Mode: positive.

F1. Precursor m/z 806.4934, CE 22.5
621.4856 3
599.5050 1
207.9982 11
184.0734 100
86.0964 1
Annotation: The ion is C42H74NNaO10P+. Another ion of the same compound would help confirm this. Retention time: 423 s.
Peak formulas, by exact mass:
m/z 207.9982 C3H8NNaO6P+

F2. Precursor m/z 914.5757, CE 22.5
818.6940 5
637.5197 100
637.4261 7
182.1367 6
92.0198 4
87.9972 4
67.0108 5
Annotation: Lipid: PI 39:6 (C48H81O13P, [M+NH4]+). Retention time: 429 s.
Peak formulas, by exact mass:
m/z 637.4261 C36H62O7P+

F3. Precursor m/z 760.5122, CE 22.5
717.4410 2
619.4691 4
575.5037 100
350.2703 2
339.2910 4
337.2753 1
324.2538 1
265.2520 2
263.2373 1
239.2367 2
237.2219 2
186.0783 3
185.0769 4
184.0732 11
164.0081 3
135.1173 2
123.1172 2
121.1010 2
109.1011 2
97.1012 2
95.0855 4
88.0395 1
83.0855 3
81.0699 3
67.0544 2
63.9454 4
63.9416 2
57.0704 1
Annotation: The ion is C38H76NNaO10P+. Another ion of the same compound would help confirm this. Retention time: 431 s.

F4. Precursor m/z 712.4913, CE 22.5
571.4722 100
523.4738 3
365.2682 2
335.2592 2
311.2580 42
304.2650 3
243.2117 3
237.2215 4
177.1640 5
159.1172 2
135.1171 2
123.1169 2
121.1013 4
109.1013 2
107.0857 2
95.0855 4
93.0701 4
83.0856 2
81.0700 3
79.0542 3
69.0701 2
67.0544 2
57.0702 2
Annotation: Level 3: PE 34:4 | C39H70NO8P | [M+H]+. Retention time: 418 s.
Peak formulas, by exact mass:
m/z 95.0855 C7H11+
m/z 177.1640 C13H21+
m/z 311.2580 C19H35O3+
m/z 571.4722 C37H63O4+

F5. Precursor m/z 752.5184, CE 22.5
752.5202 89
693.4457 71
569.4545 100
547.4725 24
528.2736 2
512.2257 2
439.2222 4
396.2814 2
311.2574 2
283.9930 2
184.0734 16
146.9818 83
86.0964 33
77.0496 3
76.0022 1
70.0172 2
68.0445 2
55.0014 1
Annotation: Ion C40H76NNaO8P+, likely [M+Na]+ of C40H76NO8P; structure open. Retention time: 421 s.
Peak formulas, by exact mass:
m/z 86.0964 C5H12N+
m/z 146.9818 C2H5NaO4P+
m/z 439.2222 C21H37NaO6P+
m/z 693.4457 C37H67NaO8P+ (C3H9N lost)
m/z 752.5202 C40H76NNaO8P+ precursor

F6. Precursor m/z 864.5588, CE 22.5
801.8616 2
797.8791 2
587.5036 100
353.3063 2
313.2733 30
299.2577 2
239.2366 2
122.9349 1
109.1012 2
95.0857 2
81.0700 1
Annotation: Lipid: PI 35:3 (C44H79O13P, [M+NH4]+). Retention time: 427 s.
Peak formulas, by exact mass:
m/z 313.2733 C19H37O3+
m/z 587.5036 C38H67O4+

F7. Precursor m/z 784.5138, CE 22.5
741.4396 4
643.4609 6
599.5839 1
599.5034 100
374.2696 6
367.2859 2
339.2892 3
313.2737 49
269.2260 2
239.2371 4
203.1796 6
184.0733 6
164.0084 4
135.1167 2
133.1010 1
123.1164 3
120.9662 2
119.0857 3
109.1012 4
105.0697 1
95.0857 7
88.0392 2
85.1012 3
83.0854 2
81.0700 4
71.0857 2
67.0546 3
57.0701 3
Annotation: [M+H]+ of PS 36:4, C42H74NO10P (rule-based lipid annotation). Retention time: 421 s.
Peak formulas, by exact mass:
m/z 95.0857 C7H11+
m/z 203.1796 C15H23+
m/z 239.2371 C16H31O+
m/z 313.2737 C19H37O3+
m/z 374.2696 C23H36NO3+
m/z 599.5034 C39H67O4+
m/z 643.4609 C39H63O7+

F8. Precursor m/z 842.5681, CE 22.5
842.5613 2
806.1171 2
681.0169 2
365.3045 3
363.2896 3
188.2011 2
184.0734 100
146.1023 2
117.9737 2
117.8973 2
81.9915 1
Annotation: Level 4: C49H81NO8P+. Retention time: 418 s.
Peak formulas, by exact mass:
m/z 184.0734 C5H15NO4P+
m/z 842.5613 C49H81NO8P+ precursor

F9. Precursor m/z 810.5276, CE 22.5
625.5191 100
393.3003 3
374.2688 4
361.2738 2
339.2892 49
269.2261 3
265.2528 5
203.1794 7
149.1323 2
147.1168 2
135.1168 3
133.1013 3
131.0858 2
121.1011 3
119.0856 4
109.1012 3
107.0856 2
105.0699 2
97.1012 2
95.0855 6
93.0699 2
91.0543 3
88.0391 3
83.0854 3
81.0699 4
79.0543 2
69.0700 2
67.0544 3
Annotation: phosphatidylserine; PS 38:5; C44H76NO10P; [M+H]+. Sum composition; the individual chains are not resolved. Retention time: 431 s.
Peak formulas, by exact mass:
m/z 81.0699 C6H9+
m/z 95.0855 C7H11+
m/z 203.1794 C15H23+
m/z 265.2528 C18H33O+
m/z 339.2892 C21H39O3+

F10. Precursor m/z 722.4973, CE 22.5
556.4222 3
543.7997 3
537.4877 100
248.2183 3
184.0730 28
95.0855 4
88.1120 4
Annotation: [M+H]+ of PS 31:0, C37H72NO10P (rule-based lipid annotation). Retention time: 428 s.
Peak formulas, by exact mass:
m/z 88.1120 C5H14N+
m/z 537.4877 C34H65O4+

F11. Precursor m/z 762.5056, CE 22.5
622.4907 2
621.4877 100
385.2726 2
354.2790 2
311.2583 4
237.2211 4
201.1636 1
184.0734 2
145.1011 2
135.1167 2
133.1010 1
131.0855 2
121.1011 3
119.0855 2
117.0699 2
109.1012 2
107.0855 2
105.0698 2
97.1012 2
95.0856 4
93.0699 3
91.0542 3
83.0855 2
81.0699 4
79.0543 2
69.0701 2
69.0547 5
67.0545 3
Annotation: PE 38:7, C43H72NO8P, [M+H]+; phosphatidylethanolamine by its class-specific fragments. Retention time: 417 s.
Peak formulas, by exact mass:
m/z 81.0699 C6H9+
m/z 621.4877 C41H65O4+

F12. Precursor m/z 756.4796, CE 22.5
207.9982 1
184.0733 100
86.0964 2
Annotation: The ion is C38H72NNaO10P+. Class: Glycerophospholipids. Another ion of the same compound would help confirm this. Retention time: 426 s.

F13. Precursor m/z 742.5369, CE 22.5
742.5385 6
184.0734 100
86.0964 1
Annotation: Ion C41H77NO8P+, likely [M+H]+ of C41H76NO8P; structure open. Retention time: 426 s.
Peak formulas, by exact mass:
m/z 184.0734 C5H15NO4P+
m/z 742.5385 C41H77NO8P+ precursor

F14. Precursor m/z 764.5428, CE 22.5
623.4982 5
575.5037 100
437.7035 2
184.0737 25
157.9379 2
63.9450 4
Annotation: The ion is C40H79NO10P+. Class: Glycerophospholipids. Retention time: 431 s.
Peak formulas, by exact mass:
m/z 184.0737 C5H15NO4P+
m/z 575.5037 C37H67O4+
m/z 623.4982 C34H72O7P+

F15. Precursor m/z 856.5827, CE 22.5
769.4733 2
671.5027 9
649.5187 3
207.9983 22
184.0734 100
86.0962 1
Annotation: Lipid: PC 42:9 (C50H82NO8P, [M+H]+). Retention time: 417 s.
Peak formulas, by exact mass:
m/z 184.0734 C5H15NO4P+

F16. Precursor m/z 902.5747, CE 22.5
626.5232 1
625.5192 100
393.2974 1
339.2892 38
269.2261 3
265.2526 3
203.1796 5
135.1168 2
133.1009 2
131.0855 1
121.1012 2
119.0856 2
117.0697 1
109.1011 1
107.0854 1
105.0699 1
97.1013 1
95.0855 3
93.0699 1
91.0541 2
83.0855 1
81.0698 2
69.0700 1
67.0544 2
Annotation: phosphatidylinositol; PI 38:5; C47H81O13P; [M+NH4]+. Retention time: 422 s.
Peak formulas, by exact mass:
m/z 203.1796 C15H23+
m/z 339.2892 C21H39O3+

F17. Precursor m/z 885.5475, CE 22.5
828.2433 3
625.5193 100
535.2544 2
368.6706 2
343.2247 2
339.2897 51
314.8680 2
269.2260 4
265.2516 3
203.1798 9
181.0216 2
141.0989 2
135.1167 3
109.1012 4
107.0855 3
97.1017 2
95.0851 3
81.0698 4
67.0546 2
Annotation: Ion C47H82O13P+, likely [M+H]+ of C47H81O13P; structure open. Retention time: 417 s.
Peak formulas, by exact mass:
m/z 81.0698 C6H9+
m/z 109.1012 C8H13+
m/z 203.1798 C15H23+
m/z 269.2260 C20H29+
m/z 339.2897 C21H39O3+

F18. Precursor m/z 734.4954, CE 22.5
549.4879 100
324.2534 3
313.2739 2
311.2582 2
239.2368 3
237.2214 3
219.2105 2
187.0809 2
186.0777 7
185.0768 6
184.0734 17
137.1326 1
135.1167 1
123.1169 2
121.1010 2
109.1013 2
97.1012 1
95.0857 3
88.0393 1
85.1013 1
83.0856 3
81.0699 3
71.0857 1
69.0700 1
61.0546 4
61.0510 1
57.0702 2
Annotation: Level 3: PS 32:1 | C38H72NO10P | [M+H]+. Retention time: 423 s.
Peak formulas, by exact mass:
m/z 549.4879 C35H65O4+

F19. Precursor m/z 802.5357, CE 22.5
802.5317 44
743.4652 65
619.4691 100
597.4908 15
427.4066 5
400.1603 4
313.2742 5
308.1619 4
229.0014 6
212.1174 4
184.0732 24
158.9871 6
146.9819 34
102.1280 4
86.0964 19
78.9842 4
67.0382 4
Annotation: Ion C44H78NNaO8P+, likely [M+Na]+ of C44H78NO8P; structure open. Retention time: 430 s.
Peak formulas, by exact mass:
m/z 86.0964 C5H12N+
m/z 102.1280 C6H16N+
m/z 146.9819 C2H5NaO4P+
m/z 229.0014 C10H7NaO3P+
m/z 313.2742 C19H37O3+
m/z 743.4652 C41H69NaO8P+ (C3H9N lost)
m/z 802.5317 C44H78NNaO8P+ precursor

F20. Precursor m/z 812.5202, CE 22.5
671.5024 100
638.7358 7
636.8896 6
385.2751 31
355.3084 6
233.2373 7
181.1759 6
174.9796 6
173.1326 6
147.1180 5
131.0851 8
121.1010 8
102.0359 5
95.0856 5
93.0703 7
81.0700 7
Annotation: Fragments are those of a phosphatidylethanolamine. Mass fits PE 42:10, C47H74NO8P, as [M+H]+. Retention time: 417 s.
Peak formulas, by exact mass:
m/z 81.0700 C6H9+
m/z 93.0703 C7H9+
m/z 95.0856 C7H11+
m/z 121.1010 C9H13+
m/z 131.0851 C10H11+
m/z 173.1326 C13H17+
m/z 174.9796 C5H4O5P+
m/z 385.2751 C25H37O3+
m/z 671.5024 C45H67O4+

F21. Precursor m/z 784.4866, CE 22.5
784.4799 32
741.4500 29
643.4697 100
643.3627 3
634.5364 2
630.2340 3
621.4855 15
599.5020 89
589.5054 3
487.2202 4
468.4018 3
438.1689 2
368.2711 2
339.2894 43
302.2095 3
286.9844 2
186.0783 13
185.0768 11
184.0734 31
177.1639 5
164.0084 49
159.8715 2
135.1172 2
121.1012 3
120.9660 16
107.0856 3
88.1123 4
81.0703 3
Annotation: The ion is C43H72NNaO8P+. Another ion of the same compound would help confirm this. Retention time: 416 s.
Peak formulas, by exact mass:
m/z 164.0084 C2H8NNaO4P+
m/z 177.1639 C13H21+
m/z 339.2894 C21H39O3+
m/z 643.4697 C41H64NaO4+
m/z 741.4500 C41H67NaO8P+ (C2H5N lost)
m/z 784.4799 C43H72NNaO8P+ precursor

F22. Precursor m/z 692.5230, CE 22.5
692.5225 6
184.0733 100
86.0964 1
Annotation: Ion C37H75NO8P+, likely [M+H]+ of C37H74NO8P; structure open. Retention time: 430 s.
Peak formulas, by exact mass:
m/z 184.0733 C5H15NO4P+
m/z 692.5225 C37H75NO8P+ precursor

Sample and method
Organism: Homo sapiens
Acquired on: Thermo Q Exactive Orbitrap
Strain: HepG2
Method: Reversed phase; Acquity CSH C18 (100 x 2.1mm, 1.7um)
Treatment: untreated control
Material: HepG2 cells
Time: 24 h
Sample metadata: variable: Control
Project: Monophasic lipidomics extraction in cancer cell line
